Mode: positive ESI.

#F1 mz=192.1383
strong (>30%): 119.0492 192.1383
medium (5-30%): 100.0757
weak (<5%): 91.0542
DEET, CCN(CC)C(=O)c1cccc(C)c1; C12H17NO, [M+H]+. No standard was run. Likely class: Benzene and substituted derivatives. Retention 450 s.
Annotated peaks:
192.1383 precursor
119.0492 C8H7O+ (*C(=O)c1cccc(C)c1)
100.0757 C5H10NO+ (*C(=O)N(CC)CC)
Chance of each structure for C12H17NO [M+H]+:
DEET, CCN(CC)C(=O)c1cccc(C)c1, p=0.94
not listed, p=0.06

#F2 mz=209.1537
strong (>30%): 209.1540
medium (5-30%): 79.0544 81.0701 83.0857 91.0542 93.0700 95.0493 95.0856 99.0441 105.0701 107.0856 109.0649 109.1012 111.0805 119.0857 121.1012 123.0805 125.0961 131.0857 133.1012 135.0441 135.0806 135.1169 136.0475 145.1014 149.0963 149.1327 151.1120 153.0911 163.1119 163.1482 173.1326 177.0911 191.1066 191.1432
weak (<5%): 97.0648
Composition C13H21O2+; not identified further. Retention 451 s.
Annotated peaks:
209.1540 precursor
191.1432 C13H19O+ (loss of H2O)
173.1326 C13H17+ (loss of 2 H2O)
163.1482 C12H19+ (loss of CH2O2)
163.1119 C11H15O+ (loss of C2H6O)
153.0911 C9H13O2+ (loss of C4H8)
151.1120 C10H15O+ (loss of C3H6O)
149.1327 C11H17+ (loss of C2H4O2)
149.0963 C10H13O+ (loss of C3H8O)
145.1014 C11H13+ (loss of C2H8O2)
135.1169 C10H15+ (loss of C3H6O2)
135.0806 C9H11O+ (loss of C4H10O)
133.1012 C10H13+ (loss of C3H8O2)
131.0857 C10H11+ (loss of C3H10O2)
125.0961 C8H13O+ (loss of C5H8O)
123.0805 C8H11O+ (loss of C5H10O)
121.1012 C9H13+ (loss of C4H8O2)
119.0857 C9H11+ (loss of C4H10O2)
111.0805 C7H11O+ (loss of C6H10O)
109.1012 C8H13+
109.0649 C7H9O+
107.0856 C8H11+
105.0701 C8H9+
99.0441 C5H7O2+
97.0648 C6H9O+
95.0856 C7H11+
95.0493 C6H7O+
93.0700 C7H9+
91.0542 C7H7+
83.0857 C6H11+
81.0701 C6H9+
79.0544 C6H7+

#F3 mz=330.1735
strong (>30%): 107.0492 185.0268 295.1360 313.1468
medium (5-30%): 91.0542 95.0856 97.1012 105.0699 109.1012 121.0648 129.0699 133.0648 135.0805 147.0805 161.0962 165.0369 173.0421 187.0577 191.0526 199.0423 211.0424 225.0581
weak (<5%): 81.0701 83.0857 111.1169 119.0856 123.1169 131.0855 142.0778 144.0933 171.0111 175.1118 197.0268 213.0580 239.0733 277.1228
Composition C16H28NO4S+; not identified further. Retention 454 s.
Annotated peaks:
313.1468 C16H25O4S+ (loss of NH3)
295.1360 C16H23O3S+ (loss of H2O + NH3)
213.0580 C10H13O3S+
199.0423 C9H11O3S+
185.0268 C8H9O3S+
175.1118 C12H15O+
173.0421 C11H9S+
171.0111 C7H7O3S+
165.0369 C9H9OS+
161.0962 C11H13O+
147.0805 C10H11O+
135.0805 C9H11O+
133.0648 C9H9O+
129.0699 C10H9+
123.1169 C9H15+
121.0648 C8H9O+
111.1169 C8H15+
109.1012 C8H13+
107.0492 C7H7O+
105.0699 C8H9+
97.1012 C7H13+
95.0856 C7H11+
91.0542 C7H7+
83.0857 C6H11+
81.0701 C6H9+

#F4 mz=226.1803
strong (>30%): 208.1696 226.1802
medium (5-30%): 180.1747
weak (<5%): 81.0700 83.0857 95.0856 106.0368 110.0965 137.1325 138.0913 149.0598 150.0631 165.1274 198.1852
Likely formula C13H23NO2 ([M+H]+, ion C13H24NO2+). Retention 454 s.
Annotated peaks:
226.1802 precursor
208.1696 C13H22NO+ (loss of H2O)
198.1852 C12H24NO+ (loss of CO)
180.1747 C12H22N+ (loss of CH2O2)
138.0913 C8H12NO+ (loss of C5H12O)
110.0965 C7H12N+

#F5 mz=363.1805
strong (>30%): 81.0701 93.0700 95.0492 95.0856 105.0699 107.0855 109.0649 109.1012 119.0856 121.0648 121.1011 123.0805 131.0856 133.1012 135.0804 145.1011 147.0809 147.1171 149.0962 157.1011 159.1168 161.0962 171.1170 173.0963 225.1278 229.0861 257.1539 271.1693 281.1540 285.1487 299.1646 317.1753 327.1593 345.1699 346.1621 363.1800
Likely formula C20H26O6 ([M+H]+, ion C20H27O6+). Retention 458 s.
Annotated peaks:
363.1800 precursor
345.1699 C20H25O5+ (loss of H2O)
327.1593 C20H23O4+ (loss of 2 H2O)
317.1753 C19H25O4+ (loss of CH2O2)
299.1646 C19H23O3+ (loss of CH2O2 + H2O)
285.1487 C18H21O3+ (loss of C2H6O3)
281.1540 C19H21O2+ (loss of CH6O4)
271.1693 C18H23O2+ (loss of C2H4O4)
257.1539 C17H21O2+
229.0861 C14H13O3+
225.1278 C16H17O+
173.0963 C12H13O+
171.1170 C13H15+
161.0962 C11H13O+
159.1168 C12H15+
157.1011 C12H13+
149.0962 C10H13O+
147.1171 C11H15+
147.0809 C10H11O+
145.1011 C11H13+
135.0804 C9H11O+
133.1012 C10H13+
131.0856 C10H11+
123.0805 C8H11O+
121.1011 C9H13+
121.0648 C8H9O+
119.0856 C9H11+
109.1012 C8H13+
109.0649 C7H9O+
107.0855 C8H11+
105.0699 C8H9+
95.0856 C7H11+
95.0492 C6H7O+
93.0700 C7H9+
81.0701 C6H9+

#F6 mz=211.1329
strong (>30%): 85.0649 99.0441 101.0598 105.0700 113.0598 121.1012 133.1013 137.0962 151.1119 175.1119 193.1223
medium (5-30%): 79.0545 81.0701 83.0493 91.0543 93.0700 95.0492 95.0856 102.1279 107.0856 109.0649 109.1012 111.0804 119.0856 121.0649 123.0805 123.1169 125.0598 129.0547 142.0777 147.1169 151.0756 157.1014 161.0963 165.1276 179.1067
Composition C12H19O3+; not identified further. Retention 458 s.
Annotated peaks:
193.1223 C12H17O2+ (loss of H2O)
179.1067 C11H15O2+ (loss of CH4O)
175.1119 C12H15O+ (loss of 2 H2O)
165.1276 C11H17O+ (loss of CH2O2)
161.0963 C11H13O+ (loss of CH6O2)
157.1014 C12H13+ (loss of 3 H2O)
151.1119 C10H15O+ (loss of C2H4O2)
151.0756 C9H11O2+ (loss of C3H8O)
147.1169 C11H15+ (loss of CH2O2 + H2O)
137.0962 C9H13O+ (loss of C3H6O2)
133.1013 C10H13+ (loss of C2H6O3)
129.0547 C6H9O3+ (loss of C6H10)
125.0598 C7H9O2+ (loss of C5H10O)
123.1169 C9H15+ (loss of C3H4O3)
123.0805 C8H11O+ (loss of C4H8O2)
121.1012 C9H13+ (loss of C3H6O3)
121.0649 C8H9O+ (loss of C4H10O2)
119.0856 C9H11+ (loss of C3H8O3)
113.0598 C6H9O2+ (loss of C6H10O)
111.0804 C7H11O+
109.1012 C8H13+
109.0649 C7H9O+
107.0856 C8H11+
105.0700 C8H9+
101.0598 C5H9O2+
99.0441 C5H7O2+
95.0856 C7H11+
95.0492 C6H7O+
93.0700 C7H9+
91.0543 C7H7+
85.0649 C5H9O+
83.0493 C5H7O+
81.0701 C6H9+
79.0545 C6H7+

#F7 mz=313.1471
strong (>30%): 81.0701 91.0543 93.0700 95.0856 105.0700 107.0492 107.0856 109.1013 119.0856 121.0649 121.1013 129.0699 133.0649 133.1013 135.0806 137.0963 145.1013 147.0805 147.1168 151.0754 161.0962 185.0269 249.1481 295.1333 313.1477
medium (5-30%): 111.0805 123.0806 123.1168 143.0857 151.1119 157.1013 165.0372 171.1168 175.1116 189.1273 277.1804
Composition C16H25O4S+; not identified further. Retention 459 s.
Annotated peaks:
313.1477 precursor
249.1481 C15H21O3+ (loss of CH4OS)
189.1273 C13H17O+
185.0269 C8H9O3S+
175.1116 C12H15O+
171.1168 C13H15+
165.0372 C9H9OS+
161.0962 C11H13O+
157.1013 C12H13+
151.1119 C10H15O+
151.0754 C9H11O2+
147.1168 C11H15+
147.0805 C10H11O+
145.1013 C11H13+
143.0857 C11H11+
137.0963 C9H13O+
135.0806 C9H11O+
133.1013 C10H13+
133.0649 C9H9O+
129.0699 C10H9+
123.1168 C9H15+
123.0806 C8H11O+
121.1013 C9H13+
121.0649 C8H9O+
119.0856 C9H11+
111.0805 C7H11O+
109.1013 C8H13+
107.0856 C8H11+
107.0492 C7H7O+
105.0700 C8H9+
95.0856 C7H11+
93.0700 C7H9+
91.0543 C7H7+
81.0701 C6H9+

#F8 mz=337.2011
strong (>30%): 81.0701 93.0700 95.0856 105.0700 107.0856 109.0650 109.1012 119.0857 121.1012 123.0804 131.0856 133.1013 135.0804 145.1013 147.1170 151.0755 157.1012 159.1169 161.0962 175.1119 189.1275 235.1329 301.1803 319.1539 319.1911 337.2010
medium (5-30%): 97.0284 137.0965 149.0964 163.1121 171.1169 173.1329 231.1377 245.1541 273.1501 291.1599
Composition C19H29O5+; not identified further. Retention 459 s.
Annotated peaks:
337.2010 precursor
319.1911 C19H27O4+ (loss of H2O)
301.1803 C19H25O3+ (loss of 2 H2O)
291.1599 C17H23O4+ (loss of C2H6O)
245.1541 C16H21O2+ (loss of C3H8O3)
235.1329 C14H19O3+
231.1377 C15H19O2+
189.1275 C13H17O+
175.1119 C12H15O+
173.1329 C13H17+
171.1169 C13H15+
163.1121 C11H15O+
161.0962 C11H13O+
159.1169 C12H15+
157.1012 C12H13+
151.0755 C9H11O2+
149.0964 C10H13O+
147.1170 C11H15+
145.1013 C11H13+
137.0965 C9H13O+
135.0804 C9H11O+
133.1013 C10H13+
131.0856 C10H11+
123.0804 C8H11O+
121.1012 C9H13+
119.0857 C9H11+
109.1012 C8H13+
109.0650 C7H9O+
107.0856 C8H11+
105.0700 C8H9+
97.0284 C5H5O2+
95.0856 C7H11+
93.0700 C7H9+
81.0701 C6H9+

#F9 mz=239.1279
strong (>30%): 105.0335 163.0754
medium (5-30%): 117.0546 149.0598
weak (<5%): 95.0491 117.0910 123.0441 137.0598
Composition C13H19O4+; not identified further. Likely class: Benzene and substituted derivatives. Retention 461 s.
Annotated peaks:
163.0754 C10H11O2+ (loss of C3H8O2)
149.0598 C9H9O2+ (loss of C4H10O2)
117.0546 C5H9O3+
105.0335 C7H5O+

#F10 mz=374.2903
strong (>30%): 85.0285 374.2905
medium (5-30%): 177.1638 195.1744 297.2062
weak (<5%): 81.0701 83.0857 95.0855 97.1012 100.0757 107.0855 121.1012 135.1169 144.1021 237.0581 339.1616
Level 3: CAR 13:0;O | C20H39NO5 | [M+H]+. Retention 462 s.
Annotated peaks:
374.2905 precursor
297.2062 C17H29O4+ (loss of C3H11NO)
195.1744 C13H23O+
177.1638 C13H21+
97.1012 C7H13+
95.0855 C7H11+
85.0285 C4H5O2+
81.0701 C6H9+

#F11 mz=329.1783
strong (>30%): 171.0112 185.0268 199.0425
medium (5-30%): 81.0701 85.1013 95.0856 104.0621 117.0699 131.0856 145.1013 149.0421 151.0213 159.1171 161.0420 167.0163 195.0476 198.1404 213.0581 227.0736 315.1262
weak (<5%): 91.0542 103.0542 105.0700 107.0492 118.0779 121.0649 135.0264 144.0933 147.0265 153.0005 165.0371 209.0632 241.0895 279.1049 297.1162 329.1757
Likely formula C17H28O4S ([M+H]+, ion C17H29O4S+). Retention 463 s.
Annotated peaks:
329.1757 precursor
241.0895 C12H17O3S+ (loss of C5H12O)
227.0736 C11H15O3S+
213.0581 C10H13O3S+
199.0425 C9H11O3S+
198.1404 C15H18+•
185.0268 C8H9O3S+
171.0112 C7H7O3S+
167.0163 C8H7O2S+
165.0371 C9H9OS+
161.0420 C10H9S+
159.1171 C12H15+
153.0005 C7H5O2S+
151.0213 C8H7OS+
149.0421 C9H9S+
145.1013 C11H13+
131.0856 C10H11+
117.0699 C9H9+
105.0700 C8H9+
95.0856 C7H11+
85.1013 C6H13+
81.0701 C6H9+
Chance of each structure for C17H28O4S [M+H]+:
O=S(=O)(O)c1ccc(CCCCCCCCCCCO)cc1 (in silico), p=0.12
not listed, p=0.88

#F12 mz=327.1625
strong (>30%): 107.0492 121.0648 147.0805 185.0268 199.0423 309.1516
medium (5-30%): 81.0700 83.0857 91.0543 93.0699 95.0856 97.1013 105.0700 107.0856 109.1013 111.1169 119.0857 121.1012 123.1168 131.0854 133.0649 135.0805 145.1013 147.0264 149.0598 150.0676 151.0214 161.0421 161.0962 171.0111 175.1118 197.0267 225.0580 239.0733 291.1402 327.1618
Ion formula probably C17H27O4S+. Retention 466 s.
Annotated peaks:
327.1618 precursor
309.1516 C17H25O3S+ (loss of H2O)
239.0733 C12H15O3S+ (loss of C5H12O)
225.0580 C11H13O3S+
199.0423 C9H11O3S+
197.0267 C9H9O3S+
185.0268 C8H9O3S+
175.1118 C12H15O+
171.0111 C7H7O3S+
161.0962 C11H13O+
161.0421 C10H9S+
151.0214 C8H7OS+
150.0676 C9H10O2+•
149.0598 C9H9O2+
147.0805 C10H11O+
147.0264 C9H7S+
145.1013 C11H13+
135.0805 C9H11O+
133.0649 C9H9O+
131.0854 C10H11+
123.1168 C9H15+
121.1012 C9H13+
121.0648 C8H9O+
119.0857 C9H11+
111.1169 C8H15+
109.1013 C8H13+
107.0856 C8H11+
107.0492 C7H7O+
105.0700 C8H9+
97.1013 C7H13+
95.0856 C7H11+
93.0699 C7H9+
91.0543 C7H7+
83.0857 C6H11+
81.0700 C6H9+

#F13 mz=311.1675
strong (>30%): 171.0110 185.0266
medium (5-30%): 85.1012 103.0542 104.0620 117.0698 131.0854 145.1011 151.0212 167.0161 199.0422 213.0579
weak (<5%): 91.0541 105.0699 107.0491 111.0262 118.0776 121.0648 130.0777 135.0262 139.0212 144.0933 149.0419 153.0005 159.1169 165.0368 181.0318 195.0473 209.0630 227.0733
Formula only (level 4): ion C17H27O3S+; adduct uncertain. Retention 467 s.
Annotated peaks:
213.0579 C10H13O3S+ (loss of C7H14)
199.0422 C9H11O3S+
195.0473 C10H11O2S+
185.0266 C8H9O3S+
171.0110 C7H7O3S+
167.0161 C8H7O2S+
151.0212 C8H7OS+
145.1011 C11H13+
131.0854 C10H11+
117.0698 C9H9+
104.0620 C8H8+•
103.0542 C8H7+
85.1012 C6H13+

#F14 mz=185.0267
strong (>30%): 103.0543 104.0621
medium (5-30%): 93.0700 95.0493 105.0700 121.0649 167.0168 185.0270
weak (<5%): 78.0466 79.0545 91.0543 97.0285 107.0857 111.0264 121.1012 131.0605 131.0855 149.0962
Composition C8H9O3S+; not identified further. May be an in-source fragment. Retention 470 s.
Annotated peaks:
185.0270 precursor
167.0168 C8H7O2S+ (loss of H2O)
121.0649 C8H9O+ (loss of O2S)
111.0264 C6H7S+ (loss of C2H2O3)
105.0700 C8H9+ (loss of SO3)
104.0621 C8H8+•
103.0543 C8H7+ (loss of H2O3S)
95.0493 C6H7O+ (loss of C2H2O2S)
93.0700 C7H9+ (loss of CO3S)

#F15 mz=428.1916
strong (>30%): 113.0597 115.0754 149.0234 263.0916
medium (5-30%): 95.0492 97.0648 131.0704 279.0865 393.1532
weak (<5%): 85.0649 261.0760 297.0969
Likely formula C20H26O9 ([M+NH4]+, ion C20H30NO9+). Retention 471 s.
Annotated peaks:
297.0969 C14H17O7+
279.0865 C14H15O6+
263.0916 C14H15O5+
149.0234 C8H5O3+
131.0704 C6H11O3+
115.0754 C6H11O2+
113.0597 C6H9O2+
97.0648 C6H9O+
95.0492 C6H7O+
85.0649 C5H9O+

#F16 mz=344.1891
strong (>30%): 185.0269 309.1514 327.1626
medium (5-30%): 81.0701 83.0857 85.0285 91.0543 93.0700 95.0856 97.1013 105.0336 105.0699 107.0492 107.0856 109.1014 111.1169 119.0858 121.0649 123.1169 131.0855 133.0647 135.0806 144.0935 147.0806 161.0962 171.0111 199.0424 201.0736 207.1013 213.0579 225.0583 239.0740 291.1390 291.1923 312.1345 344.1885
Ion formula probably C17H30NO4S+. Retention 474 s.
Annotated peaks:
344.1885 precursor
327.1626 C17H27O4S+ (loss of NH3)
309.1514 C17H25O3S+ (loss of H2O + NH3)
213.0579 C10H13O3S+
207.1013 C12H15O3+
199.0424 C9H11O3S+
185.0269 C8H9O3S+
171.0111 C7H7O3S+
161.0962 C11H13O+
147.0806 C10H11O+
135.0806 C9H11O+
133.0647 C9H9O+
131.0855 C10H11+
123.1169 C9H15+
121.0649 C8H9O+
119.0858 C9H11+
111.1169 C8H15+
109.1014 C8H13+
107.0856 C8H11+
107.0492 C7H7O+
105.0699 C8H9+
105.0336 C7H5O+
97.1013 C7H13+
95.0856 C7H11+
93.0700 C7H9+
91.0543 C7H7+
85.0285 C4H5O2+
83.0857 C6H11+
81.0701 C6H9+

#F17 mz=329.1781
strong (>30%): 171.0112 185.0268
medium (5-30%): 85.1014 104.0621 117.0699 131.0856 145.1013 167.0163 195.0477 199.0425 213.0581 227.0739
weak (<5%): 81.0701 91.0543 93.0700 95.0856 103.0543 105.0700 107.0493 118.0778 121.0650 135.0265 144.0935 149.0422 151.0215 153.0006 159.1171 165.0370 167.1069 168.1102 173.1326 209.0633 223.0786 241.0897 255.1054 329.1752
Composition C17H29O4S+; not identified further. Retention 474 s.
Annotated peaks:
329.1752 precursor
227.0739 C11H15O3S+
213.0581 C10H13O3S+
199.0425 C9H11O3S+
185.0268 C8H9O3S+
171.0112 C7H7O3S+
167.0163 C8H7O2S+
159.1171 C12H15+
151.0215 C8H7OS+
145.1013 C11H13+
131.0856 C10H11+
117.0699 C9H9+
104.0621 C8H8+•
85.1014 C6H13+

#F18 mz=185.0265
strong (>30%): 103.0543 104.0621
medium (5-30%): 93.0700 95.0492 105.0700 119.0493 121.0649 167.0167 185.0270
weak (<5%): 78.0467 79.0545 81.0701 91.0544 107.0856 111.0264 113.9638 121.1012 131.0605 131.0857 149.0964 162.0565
Composition C8H9O3S+; not identified further. May be an in-source fragment. Retention 475 s.
Annotated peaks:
185.0270 precursor
167.0167 C8H7O2S+ (loss of H2O)
121.0649 C8H9O+ (loss of O2S)
119.0493 C8H7O+ (loss of H2O2S)
111.0264 C6H7S+ (loss of C2H2O3)
105.0700 C8H9+ (loss of SO3)
104.0621 C8H8+•
103.0543 C8H7+ (loss of H2O3S)
95.0492 C6H7O+ (loss of C2H2O2S)
93.0700 C7H9+ (loss of CO3S)

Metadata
Source given for the study: environmental samples
Instrument: Q Exactive
Study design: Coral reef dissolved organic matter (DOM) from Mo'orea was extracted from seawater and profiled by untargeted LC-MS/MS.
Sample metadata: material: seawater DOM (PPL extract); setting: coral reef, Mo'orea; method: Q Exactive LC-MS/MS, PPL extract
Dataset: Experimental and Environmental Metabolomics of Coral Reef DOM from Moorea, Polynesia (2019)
